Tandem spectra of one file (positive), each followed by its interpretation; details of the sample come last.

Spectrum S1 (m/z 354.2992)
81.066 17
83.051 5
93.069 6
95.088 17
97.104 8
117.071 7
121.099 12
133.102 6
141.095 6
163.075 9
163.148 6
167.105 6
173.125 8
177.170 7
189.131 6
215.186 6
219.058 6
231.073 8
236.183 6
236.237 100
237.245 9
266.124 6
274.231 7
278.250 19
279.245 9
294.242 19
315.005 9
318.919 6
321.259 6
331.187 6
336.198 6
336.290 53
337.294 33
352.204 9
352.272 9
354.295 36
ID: The ion is C21H40NO3+. Elutes at 283 s.

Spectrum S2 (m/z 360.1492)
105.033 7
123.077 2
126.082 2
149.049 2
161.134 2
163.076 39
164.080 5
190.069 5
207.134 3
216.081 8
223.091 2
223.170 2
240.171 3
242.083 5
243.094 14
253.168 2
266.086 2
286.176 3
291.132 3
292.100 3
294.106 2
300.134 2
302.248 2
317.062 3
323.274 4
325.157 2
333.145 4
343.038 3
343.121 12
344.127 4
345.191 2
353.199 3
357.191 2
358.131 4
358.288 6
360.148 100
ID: No annotation. Elutes at 243 s.

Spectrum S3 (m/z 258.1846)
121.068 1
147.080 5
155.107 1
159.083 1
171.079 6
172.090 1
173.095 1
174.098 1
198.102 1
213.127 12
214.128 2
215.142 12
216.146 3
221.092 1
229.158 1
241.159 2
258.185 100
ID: The ion is C17H24NO+. Class: Morphinans. Elutes at 199 s.

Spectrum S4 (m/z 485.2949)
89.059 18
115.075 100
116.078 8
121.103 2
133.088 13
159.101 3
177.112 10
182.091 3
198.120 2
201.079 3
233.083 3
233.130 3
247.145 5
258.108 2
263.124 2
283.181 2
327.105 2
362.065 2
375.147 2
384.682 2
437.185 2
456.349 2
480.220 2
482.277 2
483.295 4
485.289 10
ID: The ion is C22H45O11+. Elutes at 209 s.
Possible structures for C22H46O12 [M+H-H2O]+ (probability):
undecaethylene glycol, OCCOCCOCCOCCOCCOCCOCCOCCOCCOCCOCCO 0.23
something else 0.77

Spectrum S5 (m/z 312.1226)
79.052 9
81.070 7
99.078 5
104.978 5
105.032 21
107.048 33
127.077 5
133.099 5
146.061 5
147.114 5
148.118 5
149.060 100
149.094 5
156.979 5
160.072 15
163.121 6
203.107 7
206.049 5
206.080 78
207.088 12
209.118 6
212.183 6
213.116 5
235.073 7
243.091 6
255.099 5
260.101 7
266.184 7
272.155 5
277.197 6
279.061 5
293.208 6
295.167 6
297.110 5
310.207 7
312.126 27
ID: The ion is C18H18NO4+. Elutes at 222 s.

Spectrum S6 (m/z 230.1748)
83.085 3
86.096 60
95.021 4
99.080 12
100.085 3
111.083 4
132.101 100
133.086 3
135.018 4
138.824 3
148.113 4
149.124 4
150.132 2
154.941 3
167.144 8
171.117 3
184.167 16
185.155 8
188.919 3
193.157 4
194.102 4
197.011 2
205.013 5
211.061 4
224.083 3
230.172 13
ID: The ion is C12H24NO3+. Another ion of the same compound would help confirm this. Elutes at 243 s.

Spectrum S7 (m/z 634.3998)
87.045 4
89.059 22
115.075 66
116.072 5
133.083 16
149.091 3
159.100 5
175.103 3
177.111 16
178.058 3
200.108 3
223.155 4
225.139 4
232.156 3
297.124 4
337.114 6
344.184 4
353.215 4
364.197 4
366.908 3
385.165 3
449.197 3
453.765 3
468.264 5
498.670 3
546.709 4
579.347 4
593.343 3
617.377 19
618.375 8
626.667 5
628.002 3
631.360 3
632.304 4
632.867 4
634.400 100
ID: The ion is C28H60NO14+. Elutes at 219 s.

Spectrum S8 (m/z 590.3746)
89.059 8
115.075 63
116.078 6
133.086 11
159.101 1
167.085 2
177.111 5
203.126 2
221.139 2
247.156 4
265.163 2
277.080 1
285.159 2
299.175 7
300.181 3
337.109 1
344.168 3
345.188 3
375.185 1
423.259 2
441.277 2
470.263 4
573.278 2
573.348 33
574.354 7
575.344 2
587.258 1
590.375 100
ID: The ion is C26H56NO13+. Another ion of the same compound would help confirm this. Elutes at 217 s.

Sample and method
Species: Homo sapiens
MS platform: maXis
Material: feces
Dataset: Danone fermentation study
